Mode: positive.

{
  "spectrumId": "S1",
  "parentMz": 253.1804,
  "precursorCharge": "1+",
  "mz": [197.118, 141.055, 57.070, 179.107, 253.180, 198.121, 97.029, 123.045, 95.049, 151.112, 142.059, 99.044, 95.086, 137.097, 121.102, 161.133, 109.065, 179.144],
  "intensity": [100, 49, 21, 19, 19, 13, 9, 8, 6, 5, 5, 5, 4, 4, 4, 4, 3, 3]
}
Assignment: C15H25O3+; most likely C15H24O3 as [M+H]+. No structure assigned. (p = 0.92). Retention 5.0 min.
Ranked candidates for C15H24O3 [M+H]+: 0.09 5,7-ditert-butyl-8-oxabicyclo[3.2.1]octane-3,6-dione, CC(C)(C)C1C(=O)C2(C(C)(C)C)CC(=O)CC1O2; 0.04 CC(C)(C)CC(=O)C=CC=CC(=O)OC(C)(C)C (in silico); 0.87 other
Peak formulas, by exact mass: 57.070: C4H9+; 95.049: C6H7O+; 95.086: C7H11+; 97.029: C5H5O2+; 99.044: C5H7O2+; 123.045: C7H7O2+; 141.055: C7H9O3+; 151.112: C10H15O+; 179.107: C11H15O2+ (C4H10O lost); 197.118: C11H17O3+ (C4H8 lost); 253.180: C15H25O3+ (precursor)

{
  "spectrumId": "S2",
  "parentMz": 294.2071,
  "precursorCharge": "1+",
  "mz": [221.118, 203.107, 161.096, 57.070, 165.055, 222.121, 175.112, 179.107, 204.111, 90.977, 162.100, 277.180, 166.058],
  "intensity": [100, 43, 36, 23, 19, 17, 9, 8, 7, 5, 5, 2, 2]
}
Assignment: Ion formula C17H28NO3+; adduct and structure open. Likely class: Benzene and substituted derivatives. (p = 1.00). Retention 5.5 min.
Peak formulas, by exact mass: 57.070: C4H9+; 161.096: C11H13O+; 165.055: C9H9O3+; 175.112: C12H15O+; 179.107: C11H15O2+; 221.118: C13H17O3+ (C4H11N lost)

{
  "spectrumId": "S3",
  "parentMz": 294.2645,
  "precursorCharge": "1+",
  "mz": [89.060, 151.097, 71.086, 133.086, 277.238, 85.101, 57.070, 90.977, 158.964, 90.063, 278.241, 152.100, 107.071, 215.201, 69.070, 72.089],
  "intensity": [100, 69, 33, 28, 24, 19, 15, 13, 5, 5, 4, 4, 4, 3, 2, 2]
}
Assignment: C15H36NO4+; most likely C15H32O4 as [M+NH4]+. No structure assigned. (p = 0.99). Retention 5.0 min.
Ranked candidates for C15H32O4 [M+NH4]+: 0.49 2-[2-(2-nonoxyethoxy)ethoxy]ethanol, CCCCCCCCCOCCOCCOCCO; 0.04 2-[2-[2-(7-methyloctoxy)ethoxy]ethoxy]ethanol, CC(C)CCCCCCOCCOCCOCCO; 0.04 2-[2-[2-(6-methyloctoxy)ethoxy]ethoxy]ethanol, CCC(C)CCCCCOCCOCCOCCO; 0.43 other
Peak formulas, by exact mass: 57.070: C4H9+; 71.086: C5H11+; 85.101: C6H13+; 107.071: C4H11O3+; 151.097: C6H15O4+; 277.238: C15H33O4+ (NH3 lost)

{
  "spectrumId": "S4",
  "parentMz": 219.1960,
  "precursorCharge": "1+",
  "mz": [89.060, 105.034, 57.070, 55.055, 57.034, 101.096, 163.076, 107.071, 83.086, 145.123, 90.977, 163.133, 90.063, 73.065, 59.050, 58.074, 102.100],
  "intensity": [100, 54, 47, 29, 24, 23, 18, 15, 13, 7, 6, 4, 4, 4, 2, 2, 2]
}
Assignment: Ion formula C12H27O3+; adduct and structure open. Likely class: Organooxygen compounds. (p = 1.00). Retention 4.9 min.
Peak formulas, by exact mass: 55.055: C4H7+; 57.034: C3H5O+; 57.070: C4H9+; 83.086: C6H11+; 101.096: C6H13O+; 107.071: C4H11O3+; 145.123: C8H17O2+ (C4H10O lost); 163.133: C8H19O3+ (C4H8 lost)

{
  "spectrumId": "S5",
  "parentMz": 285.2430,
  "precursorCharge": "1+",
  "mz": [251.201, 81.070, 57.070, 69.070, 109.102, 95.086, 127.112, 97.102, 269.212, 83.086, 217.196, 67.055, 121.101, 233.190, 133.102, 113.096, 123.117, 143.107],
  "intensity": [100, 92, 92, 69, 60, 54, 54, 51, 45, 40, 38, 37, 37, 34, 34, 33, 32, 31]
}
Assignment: Ion formula C17H33O3+; adduct and structure open. (p = 1.00). Retention 5.2 min.
Peak formulas, by exact mass: 57.070: C4H9+; 67.055: C5H7+; 69.070: C5H9+; 81.070: C6H9+; 83.086: C6H11+; 95.086: C7H11+; 97.102: C7H13+; 109.102: C8H13+; 113.096: C7H13O+; 121.101: C9H13+; 123.117: C9H15+; 127.112: C8H15O+; 133.102: C10H13+; 143.107: C8H15O2+; 217.196: C16H25+ (CH8O3 lost); 233.190: C16H25O+ (CH8O2 lost); 251.201: C16H27O2+ (CH6O lost); 269.212: C16H29O3+ (CH4 lost)

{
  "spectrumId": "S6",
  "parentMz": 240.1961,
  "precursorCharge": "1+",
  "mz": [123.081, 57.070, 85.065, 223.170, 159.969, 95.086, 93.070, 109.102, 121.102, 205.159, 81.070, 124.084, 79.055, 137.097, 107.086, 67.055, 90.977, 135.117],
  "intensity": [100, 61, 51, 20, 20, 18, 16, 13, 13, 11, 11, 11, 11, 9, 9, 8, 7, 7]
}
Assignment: C14H26NO2+; most likely C14H22O2 as [M+NH4]+. No structure assigned. (p = 0.97). Retention 5.0 min.
Peak formulas, by exact mass: 57.070: C4H9+; 67.055: C5H7+; 79.055: C6H7+; 81.070: C6H9+; 85.065: C5H9O+; 93.070: C7H9+; 95.086: C7H11+; 107.086: C8H11+; 109.102: C8H13+; 121.102: C9H13+; 123.081: C8H11O+; 135.117: C10H15+; 137.097: C9H13O+; 205.159: C14H21O+ (H2O + NH3 lost); 223.170: C14H23O2+ (NH3 lost)

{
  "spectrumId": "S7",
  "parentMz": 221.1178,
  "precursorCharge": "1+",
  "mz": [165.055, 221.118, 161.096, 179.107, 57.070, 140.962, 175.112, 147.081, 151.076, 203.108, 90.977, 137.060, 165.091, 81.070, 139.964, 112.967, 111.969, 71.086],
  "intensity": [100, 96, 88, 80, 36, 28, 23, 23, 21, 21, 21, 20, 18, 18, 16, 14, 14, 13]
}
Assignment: Ion formula C13H17O3+; adduct and structure open. (p = 1.00). Retention 5.5 min.
Peak formulas, by exact mass: 57.070: C4H9+; 71.086: C5H11+; 81.070: C6H9+; 137.060: C8H9O2+ (C5H8O lost); 147.081: C10H11O+ (C3H6O2 lost); 151.076: C9H11O2+ (C4H6O lost); 161.096: C11H13O+ (C2H4O2 lost); 165.055: C9H9O3+ (C4H8 lost); 165.091: C10H13O2+ (C3H4O lost); 175.112: C12H15O+ (CH2O2 lost); 179.107: C11H15O2+ (C2H2O lost); 203.108: C13H15O2+ (H2O lost); 221.118: C13H17O3+ (precursor)

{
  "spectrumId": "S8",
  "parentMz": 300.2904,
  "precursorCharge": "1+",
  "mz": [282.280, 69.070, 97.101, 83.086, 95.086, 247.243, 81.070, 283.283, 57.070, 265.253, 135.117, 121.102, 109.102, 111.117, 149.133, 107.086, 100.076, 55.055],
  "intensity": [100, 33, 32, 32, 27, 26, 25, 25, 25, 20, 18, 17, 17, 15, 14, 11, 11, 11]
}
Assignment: Ion formula C18H38NO2+; adduct and structure open. Likely class: Fatty Acyls. (p = 1.00). Retention 5.3 min.
Peak formulas, by exact mass: 55.055: C4H7+; 57.070: C4H9+; 69.070: C5H9+; 81.070: C6H9+; 83.086: C6H11+; 95.086: C7H11+; 97.101: C7H13+; 100.076: C5H10NO+; 107.086: C8H11+; 109.102: C8H13+; 111.117: C8H15+; 121.102: C9H13+; 135.117: C10H15+; 149.133: C11H17+; 247.243: C18H31+ (2 H2O + NH3 lost); 265.253: C18H33O+ (H2O + NH3 lost); 282.280: C18H36NO+ (H2O lost)

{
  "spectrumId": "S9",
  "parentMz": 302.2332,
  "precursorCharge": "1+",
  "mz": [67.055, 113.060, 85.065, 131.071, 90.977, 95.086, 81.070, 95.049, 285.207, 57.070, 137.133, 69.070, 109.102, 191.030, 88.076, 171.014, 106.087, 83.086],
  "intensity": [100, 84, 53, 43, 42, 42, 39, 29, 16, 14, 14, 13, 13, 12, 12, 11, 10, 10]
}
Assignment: Ion formula C16H32NO4+; adduct and structure open. This ion alone may not settle the call. (p = 0.96). Retention 5.1 min.
Peak formulas, by exact mass: 57.070: C4H9+; 67.055: C5H7+; 69.070: C5H9+; 81.070: C6H9+; 83.086: C6H11+; 85.065: C5H9O+; 88.076: C4H10NO+; 95.049: C6H7O+; 95.086: C7H11+; 106.087: C4H12NO2+; 109.102: C8H13+; 113.060: C6H9O2+; 131.071: C6H11O3+; 137.133: C10H17+; 285.207: C16H29O4+ (NH3 lost)

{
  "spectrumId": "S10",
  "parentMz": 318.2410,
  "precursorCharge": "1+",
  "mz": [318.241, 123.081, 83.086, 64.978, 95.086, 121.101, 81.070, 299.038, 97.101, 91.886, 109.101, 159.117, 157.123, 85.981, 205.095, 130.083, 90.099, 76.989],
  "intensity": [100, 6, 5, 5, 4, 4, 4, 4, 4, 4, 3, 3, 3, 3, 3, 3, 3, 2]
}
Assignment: Ion formula C18H33NNaO2+; adduct and structure open. This ion alone may not settle the call. (p = 0.96). Retention 5.3 min.
Peak formulas, by exact mass: 81.070: C6H9+; 83.086: C6H11+; 95.086: C7H11+; 97.101: C7H13+; 109.101: C8H13+; 121.101: C9H13+; 123.081: C8H11O+; 157.123: C9H17O2+; 159.117: C12H15+; 318.241: C18H33NNaO2+ (precursor)

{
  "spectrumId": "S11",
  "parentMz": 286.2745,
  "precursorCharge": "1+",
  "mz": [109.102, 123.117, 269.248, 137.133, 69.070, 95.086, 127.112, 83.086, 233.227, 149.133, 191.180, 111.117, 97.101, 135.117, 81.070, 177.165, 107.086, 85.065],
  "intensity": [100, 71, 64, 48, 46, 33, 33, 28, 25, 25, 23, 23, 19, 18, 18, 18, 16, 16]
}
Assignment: C17H36NO2+; most likely C17H32O2 as [M+NH4]+. No structure assigned. (p = 0.95). Retention 5.7 min.
Peak formulas, by exact mass: 69.070: C5H9+; 81.070: C6H9+; 83.086: C6H11+; 85.065: C5H9O+; 95.086: C7H11+; 97.101: C7H13+; 107.086: C8H11+; 109.102: C8H13+; 111.117: C8H15+; 123.117: C9H15+; 127.112: C8H15O+; 135.117: C10H15+; 137.133: C10H17+; 149.133: C11H17+; 191.180: C14H23+ (C3H13NO2 lost); 233.227: C17H29+ (2 H2O + NH3 lost); 269.248: C17H33O2+ (NH3 lost)

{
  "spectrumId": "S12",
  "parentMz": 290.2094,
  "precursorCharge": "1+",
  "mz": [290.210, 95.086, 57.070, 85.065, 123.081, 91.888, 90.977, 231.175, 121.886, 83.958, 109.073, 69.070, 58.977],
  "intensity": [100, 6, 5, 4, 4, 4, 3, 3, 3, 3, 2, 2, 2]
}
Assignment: Ion formula C16H29NNaO2+; adduct and structure open. This ion alone may not settle the call. (p = 0.95). Retention 4.8 min.
Peak formulas, by exact mass: 57.070: C4H9+; 69.070: C5H9+; 85.065: C5H9O+; 95.086: C7H11+; 123.081: C8H11O+; 231.175: C16H23O+ (H6NNaO lost); 290.210: C16H29NNaO2+ (precursor)

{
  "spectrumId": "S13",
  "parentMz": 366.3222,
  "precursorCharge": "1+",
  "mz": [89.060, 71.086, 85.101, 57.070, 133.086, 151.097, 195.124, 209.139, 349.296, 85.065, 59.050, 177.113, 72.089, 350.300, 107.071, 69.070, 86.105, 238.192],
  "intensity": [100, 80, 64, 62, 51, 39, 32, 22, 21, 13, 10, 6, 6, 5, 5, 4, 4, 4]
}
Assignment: C19H44NO5+; most likely C19H40O5 as [M+NH4]+. No structure assigned. Likely class: Organooxygen compounds. (p = 0.95). Retention 5.7 min.
Peak formulas, by exact mass: 57.070: C4H9+; 59.050: C3H7O+; 69.070: C5H9+; 71.086: C5H11+; 85.065: C5H9O+; 85.101: C6H13+; 107.071: C4H11O3+; 151.097: C6H15O4+; 195.124: C8H19O5+; 209.139: C9H21O5+; 349.296: C19H41O5+ (NH3 lost)

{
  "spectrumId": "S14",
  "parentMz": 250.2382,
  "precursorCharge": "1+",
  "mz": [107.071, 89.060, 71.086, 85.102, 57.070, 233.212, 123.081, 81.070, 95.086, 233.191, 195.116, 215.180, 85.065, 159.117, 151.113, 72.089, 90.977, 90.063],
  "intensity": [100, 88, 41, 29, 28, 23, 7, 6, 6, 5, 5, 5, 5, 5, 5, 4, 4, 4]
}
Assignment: C13H32NO3+; most likely C13H28O3 as [M+NH4]+. No structure assigned. (p = 0.97). Retention 5.1 min.
Ranked candidates for C13H28O3 [M+NH4]+: 0.41 2-(2-nonoxyethoxy)ethanol, CCCCCCCCCOCCOCCO; 0.09 2-[2-(7-methyloctoxy)ethoxy]ethanol, CC(C)CCCCCCOCCOCCO; 0.04 2-[2-(6-methyloctoxy)ethoxy]ethanol, CCC(C)CCCCCOCCOCCO; 0.46 other
Peak formulas, by exact mass: 57.070: C4H9+; 71.086: C5H11+; 81.070: C6H9+; 85.065: C5H9O+; 85.102: C6H13+; 95.086: C7H11+; 107.071: C4H11O3+; 233.212: C13H29O3+ (NH3 lost)

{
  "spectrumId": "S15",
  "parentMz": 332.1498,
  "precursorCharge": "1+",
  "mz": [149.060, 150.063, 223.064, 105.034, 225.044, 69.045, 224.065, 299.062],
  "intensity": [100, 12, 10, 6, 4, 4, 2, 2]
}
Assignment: C18H18O5, seen as [M+NH4]+; assigned to Diethylene glycol dibenzoate, O=C(OCCOCCOC(=O)c1ccccc1)c1ccccc1. Likely class: Benzene and substituted derivatives. (p = 0.96). Retention 5.0 min.
Ranked candidates for C18H18O5 [M+NH4]+: 0.96 Diethylene glycol dibenzoate, O=C(OCCOCCOC(=O)c1ccccc1)c1ccccc1; 0.04 other
Peak formulas, by exact mass: 105.034: C7H5O+ benzoyl; 149.060: C9H9O2+ (piece *CCOC(=O)c1ccccc1)

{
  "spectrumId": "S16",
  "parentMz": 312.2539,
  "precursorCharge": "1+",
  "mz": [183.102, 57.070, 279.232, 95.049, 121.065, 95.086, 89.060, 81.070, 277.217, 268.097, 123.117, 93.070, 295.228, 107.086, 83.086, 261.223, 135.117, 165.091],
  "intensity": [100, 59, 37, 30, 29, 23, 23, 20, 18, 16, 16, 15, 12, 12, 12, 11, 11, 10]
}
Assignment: Ion formula C18H34NO3+; adduct and structure open. (p = 1.00). Retention 5.5 min.
Peak formulas, by exact mass: 57.070: C4H9+; 81.070: C6H9+; 83.086: C6H11+; 93.070: C7H9+; 95.049: C6H7O+; 95.086: C7H11+; 107.086: C8H11+; 121.065: C8H9O+; 123.117: C9H15+; 135.117: C10H15+; 165.091: C10H13O2+; 183.102: C10H15O3+; 277.217: C18H29O2+ (H2O + NH3 lost); 295.228: C18H31O3+ (NH3 lost)

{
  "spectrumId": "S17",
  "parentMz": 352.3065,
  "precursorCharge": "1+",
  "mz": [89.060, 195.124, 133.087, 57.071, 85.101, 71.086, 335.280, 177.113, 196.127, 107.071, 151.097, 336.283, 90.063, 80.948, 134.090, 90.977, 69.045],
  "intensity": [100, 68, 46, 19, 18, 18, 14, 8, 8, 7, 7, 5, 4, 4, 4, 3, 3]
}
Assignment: C18H42NO5+; most likely C18H38O5 as [M+NH4]+. No structure assigned. Likely class: Organooxygen compounds. (p = 0.96). Retention 5.4 min.
Ranked candidates for C18H38O5 [M+NH4]+: 0.37 2-[2-[2-(2-decoxyethoxy)ethoxy]ethoxy]ethanol, CCCCCCCCCCOCCOCCOCCOCCO; 0.05 2-[2-[2-[2-(8-methylnonoxy)ethoxy]ethoxy]ethoxy]ethanol, CC(C)CCCCCCCOCCOCCOCCOCCO; 0.58 other
Peak formulas, by exact mass: 57.071: C4H9+; 71.086: C5H11+; 85.101: C6H13+; 107.071: C4H11O3+; 151.097: C6H15O4+; 195.124: C8H19O5+; 335.280: C18H39O5+ (NH3 lost)

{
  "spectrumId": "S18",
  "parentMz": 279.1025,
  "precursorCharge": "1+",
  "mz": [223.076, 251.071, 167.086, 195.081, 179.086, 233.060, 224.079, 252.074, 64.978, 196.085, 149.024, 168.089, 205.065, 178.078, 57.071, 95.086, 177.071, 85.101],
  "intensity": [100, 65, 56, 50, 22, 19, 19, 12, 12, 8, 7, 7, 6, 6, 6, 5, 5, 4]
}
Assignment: Ion formula C18H15O3+; adduct and structure open. (p = 1.00). Retention 5.4 min.
Peak formulas, by exact mass: 149.024: C8H5O3+; 167.086: C13H11+; 177.071: C14H9+; 179.086: C14H11+; 195.081: C14H11O+ (C4H4O2 lost); 205.065: C15H9O+ (C3H6O2 lost); 223.076: C15H11O2+ (C3H4O lost); 233.060: C16H9O2+ (C2H6O lost); 251.071: C16H11O3+ (C2H4 lost)

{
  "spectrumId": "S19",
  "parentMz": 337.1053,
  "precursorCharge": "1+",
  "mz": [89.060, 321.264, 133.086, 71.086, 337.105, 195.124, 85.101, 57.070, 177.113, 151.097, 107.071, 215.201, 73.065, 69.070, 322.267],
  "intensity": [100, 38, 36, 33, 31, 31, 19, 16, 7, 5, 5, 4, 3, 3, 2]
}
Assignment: C18H18O5, seen as [M+Na]+; assigned to Diethylene glycol dibenzoate, O=C(OCCOCCOC(=O)c1ccccc1)c1ccccc1. Likely class: Benzene and substituted derivatives. This ion alone may not settle the call. (p = 0.90). Retention 5.0 min.
Peak formulas, by exact mass: 57.070: C4H9+; 71.086: C5H11+; 85.101: C6H13+; 107.071: C4H11O3+; 337.105: C18H18NaO5+ (precursor)

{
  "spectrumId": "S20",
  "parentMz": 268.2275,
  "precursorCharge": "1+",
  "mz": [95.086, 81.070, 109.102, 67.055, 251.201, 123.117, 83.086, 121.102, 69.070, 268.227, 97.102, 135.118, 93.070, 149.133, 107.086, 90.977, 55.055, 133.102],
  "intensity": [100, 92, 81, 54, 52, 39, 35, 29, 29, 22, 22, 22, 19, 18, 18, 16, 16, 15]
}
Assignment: Ion formula C16H30NO2+; adduct and structure open. (p = 0.97). Retention 4.8 min.
Peak formulas, by exact mass: 55.055: C4H7+; 67.055: C5H7+; 69.070: C5H9+; 81.070: C6H9+; 83.086: C6H11+; 93.070: C7H9+; 95.086: C7H11+; 97.102: C7H13+; 107.086: C8H11+; 109.102: C8H13+; 121.102: C9H13+; 123.117: C9H15+; 133.102: C10H13+; 135.118: C10H15+; 149.133: C11H17+; 251.201: C16H27O2+ (NH3 lost); 268.227: C16H30NO2+ (precursor)

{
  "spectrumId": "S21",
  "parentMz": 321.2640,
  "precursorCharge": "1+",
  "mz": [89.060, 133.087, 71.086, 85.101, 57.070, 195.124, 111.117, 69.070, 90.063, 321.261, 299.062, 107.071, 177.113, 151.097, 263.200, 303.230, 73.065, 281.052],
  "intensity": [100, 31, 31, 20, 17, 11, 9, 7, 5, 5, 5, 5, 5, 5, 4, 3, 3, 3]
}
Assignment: C17H37O5+; most likely C17H36O5 as [M+H]+. No structure assigned. Likely class: Organooxygen compounds. (p = 0.96). Retention 5.1 min.
Ranked candidates for C17H36O5 [M+H]+: 0.30 2-[2-[2-(2-nonoxyethoxy)ethoxy]ethoxy]ethanol, CCCCCCCCCOCCOCCOCCOCCO; 0.04 2-[2-[2-[2-(7-methyloctoxy)ethoxy]ethoxy]ethoxy]ethanol, CC(C)CCCCCCOCCOCCOCCOCCO; 0.66 other
Peak formulas, by exact mass: 57.070: C4H9+; 69.070: C5H9+; 71.086: C5H11+; 85.101: C6H13+; 107.071: C4H11O3+; 111.117: C8H15+; 151.097: C6H15O4+; 195.124: C8H19O5+; 321.261: C17H37O5+ (precursor)

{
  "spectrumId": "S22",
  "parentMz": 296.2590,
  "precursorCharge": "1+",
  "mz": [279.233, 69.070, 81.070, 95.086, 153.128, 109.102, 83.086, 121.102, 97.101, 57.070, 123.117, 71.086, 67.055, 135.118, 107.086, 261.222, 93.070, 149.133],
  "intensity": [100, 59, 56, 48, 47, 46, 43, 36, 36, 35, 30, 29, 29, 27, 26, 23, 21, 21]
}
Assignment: Ion formula C18H34NO2+; adduct and structure open. (p = 0.98). Retention 5.4 min.
Peak formulas, by exact mass: 57.070: C4H9+; 67.055: C5H7+; 69.070: C5H9+; 71.086: C5H11+; 81.070: C6H9+; 83.086: C6H11+; 93.070: C7H9+; 95.086: C7H11+; 97.101: C7H13+; 107.086: C8H11+; 109.102: C8H13+; 121.102: C9H13+; 123.117: C9H15+; 135.118: C10H15+; 149.133: C11H17+; 153.128: C10H17O+; 261.222: C18H29O+ (H2O + NH3 lost); 279.233: C18H31O2+ (NH3 lost)

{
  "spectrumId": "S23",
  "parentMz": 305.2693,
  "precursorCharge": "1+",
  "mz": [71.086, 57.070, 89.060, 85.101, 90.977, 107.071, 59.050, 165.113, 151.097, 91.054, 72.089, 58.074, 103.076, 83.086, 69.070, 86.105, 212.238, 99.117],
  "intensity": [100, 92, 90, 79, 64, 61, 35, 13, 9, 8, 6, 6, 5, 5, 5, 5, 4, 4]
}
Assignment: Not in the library, but it fragments like Triethylene Glycol Monododecyl Ether (CCCCCCCCCCCCOCCOCCOCCO) offset by -14.0157 = -CH2. 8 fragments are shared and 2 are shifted. So [M+H]+ of C17H36O4. Treat the relationship as a lead only. Retention 5.7 min.
Peak formulas, by exact mass: 57.070: C4H9+; 59.050: C3H7O+; 71.086: C5H11+; 83.086: C6H11+; 85.101: C6H13+; 99.117: C7H15+; 107.071: C4H11O3+; 151.097: C6H15O4+

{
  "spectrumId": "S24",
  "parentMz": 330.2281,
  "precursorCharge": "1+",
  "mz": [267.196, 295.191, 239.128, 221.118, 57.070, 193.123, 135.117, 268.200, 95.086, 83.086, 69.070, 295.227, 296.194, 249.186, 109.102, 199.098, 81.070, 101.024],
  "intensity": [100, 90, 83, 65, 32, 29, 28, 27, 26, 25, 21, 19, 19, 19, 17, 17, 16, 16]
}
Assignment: C17H32NO5+; most likely C17H28O5 as [M+NH4]+. No structure assigned. (p = 0.91). Retention 4.8 min.
Peak formulas, by exact mass: 57.070: C4H9+; 69.070: C5H9+; 81.070: C6H9+; 83.086: C6H11+; 95.086: C7H11+; 101.024: C4H5O3+; 109.102: C8H13+; 135.117: C10H15+; 199.098: C10H15O4+; 249.186: C16H25O2+ (CH7NO3 lost); 267.196: C16H27O3+ (CH5NO2 lost); 295.191: C17H27O4+ (H2O + NH3 lost)

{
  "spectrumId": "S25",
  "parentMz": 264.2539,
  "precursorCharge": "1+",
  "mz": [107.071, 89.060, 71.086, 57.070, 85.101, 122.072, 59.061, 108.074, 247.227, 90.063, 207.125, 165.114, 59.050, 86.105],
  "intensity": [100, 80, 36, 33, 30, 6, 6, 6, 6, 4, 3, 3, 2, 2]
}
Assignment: C14H34NO3+; most likely C14H30O3 as [M+NH4]+. No structure assigned. Likely class: Organooxygen compounds. (p = 0.94). Retention 5.4 min.
Ranked candidates for C14H30O3 [M+NH4]+: 0.13 2-(2-decoxyethoxy)ethanol, CCCCCCCCCCOCCOCCO; 0.10 2-[2-(7-methylnonoxy)ethoxy]ethanol, CCC(C)CCCCCCOCCOCCO; 0.05 2-[2-(8-methylnonoxy)ethoxy]ethanol, CC(C)CCCCCCCOCCOCCO; 0.03 2-[2-(3-methylnonoxy)ethoxy]ethanol, CCCCCCC(C)CCOCCOCCO; 0.03 CC(C)CCCC(C)CCOCCOCCO (in silico); 0.66 other
Peak formulas, by exact mass: 57.070: C4H9+; 71.086: C5H11+; 85.101: C6H13+; 107.071: C4H11O3+; 247.227: C14H31O3+ (NH3 lost)

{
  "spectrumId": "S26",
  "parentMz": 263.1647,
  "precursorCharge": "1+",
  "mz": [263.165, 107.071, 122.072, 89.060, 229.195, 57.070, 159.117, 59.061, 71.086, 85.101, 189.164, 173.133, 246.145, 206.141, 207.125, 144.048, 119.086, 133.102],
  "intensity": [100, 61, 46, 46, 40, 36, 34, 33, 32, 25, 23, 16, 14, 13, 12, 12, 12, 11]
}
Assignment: Ion formula C16H23O3+; adduct and structure open. (p = 0.96). Retention 5.3 min.
Peak formulas, by exact mass: 57.070: C4H9+; 71.086: C5H11+; 85.101: C6H13+; 107.071: C4H11O3+; 119.086: C9H11+; 133.102: C10H13+; 159.117: C12H15+; 173.133: C13H17+ (C3H6O3 lost); 189.164: C14H21+ (C2H2O3 lost); 263.165: C16H23O3+ (precursor)

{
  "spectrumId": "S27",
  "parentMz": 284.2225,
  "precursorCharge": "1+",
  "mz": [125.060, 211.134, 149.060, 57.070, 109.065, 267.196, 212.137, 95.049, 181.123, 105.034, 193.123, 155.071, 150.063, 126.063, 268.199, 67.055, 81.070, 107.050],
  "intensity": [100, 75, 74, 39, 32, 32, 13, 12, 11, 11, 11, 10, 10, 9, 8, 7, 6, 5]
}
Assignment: Ion formula C16H30NO3+; adduct and structure open. (p = 1.00). Retention 5.1 min.
Peak formulas, by exact mass: 57.070: C4H9+; 67.055: C5H7+; 81.070: C6H9+; 95.049: C6H7O+; 105.034: C7H5O+; 107.050: C7H7O+; 109.065: C7H9O+; 125.060: C7H9O2+; 149.060: C9H9O2+; 155.071: C8H11O3+; 181.123: C11H17O2+; 211.134: C12H19O3+ (C4H11N lost); 267.196: C16H27O3+ (NH3 lost)

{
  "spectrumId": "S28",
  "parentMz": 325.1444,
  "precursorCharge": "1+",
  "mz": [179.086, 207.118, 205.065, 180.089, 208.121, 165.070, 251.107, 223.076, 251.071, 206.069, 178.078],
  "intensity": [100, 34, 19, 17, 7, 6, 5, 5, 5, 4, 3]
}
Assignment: C20H21O4+; most likely C20H20O4 as [M+H]+. No structure assigned. (p = 0.97). Retention 5.4 min.
Ranked candidates for C20H20O4 [M+H]+: 0.30 ethyl 9-(2-ethoxy-2-oxoethyl)fluorene-9-carboxylate, CCOC(=O)CC1(C(=O)OCC)c2ccccc2-c2ccccc21; 0.08 CCOC(=O)C1(C(=O)OCC)Cc2ccccc2-c2ccccc21 (in silico); 0.07 diethyl 2-(9H-fluoren-9-yl)propanedioate, CCOC(=O)C(C(=O)OCC)C1c2ccccc2-c2ccccc21; 0.55 other
Peak formulas, by exact mass: 165.070: C13H9+; 179.086: C14H11+; 205.065: C15H9O+; 207.118: C16H15+; 223.076: C15H11O2+; 251.071: C16H11O3+ (C4H10O lost); 251.107: C17H15O2+ (C3H6O2 lost)

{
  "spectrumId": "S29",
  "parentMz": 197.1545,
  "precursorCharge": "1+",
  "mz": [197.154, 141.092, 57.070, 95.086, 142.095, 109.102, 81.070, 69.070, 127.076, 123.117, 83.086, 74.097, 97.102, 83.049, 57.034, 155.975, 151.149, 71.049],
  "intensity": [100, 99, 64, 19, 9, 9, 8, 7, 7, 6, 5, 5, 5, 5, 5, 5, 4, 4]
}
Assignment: Ion formula C12H21O2+; adduct and structure open. (p = 1.00). Retention 5.0 min.
Peak formulas, by exact mass: 57.034: C3H5O+; 57.070: C4H9+; 69.070: C5H9+; 81.070: C6H9+; 83.049: C5H7O+; 83.086: C6H11+; 95.086: C7H11+; 97.102: C7H13+; 109.102: C8H13+ (C4H8O2 lost); 123.117: C9H15+ (C3H6O2 lost); 127.076: C7H11O2+ (C5H10 lost); 141.092: C8H13O2+ (C4H8 lost); 197.154: C12H21O2+ (precursor)

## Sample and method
Mass spectrometer: Q Exactive
Study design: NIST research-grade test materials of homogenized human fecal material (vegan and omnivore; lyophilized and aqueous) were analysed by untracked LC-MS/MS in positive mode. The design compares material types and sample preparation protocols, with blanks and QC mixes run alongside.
Run type: blank
Method: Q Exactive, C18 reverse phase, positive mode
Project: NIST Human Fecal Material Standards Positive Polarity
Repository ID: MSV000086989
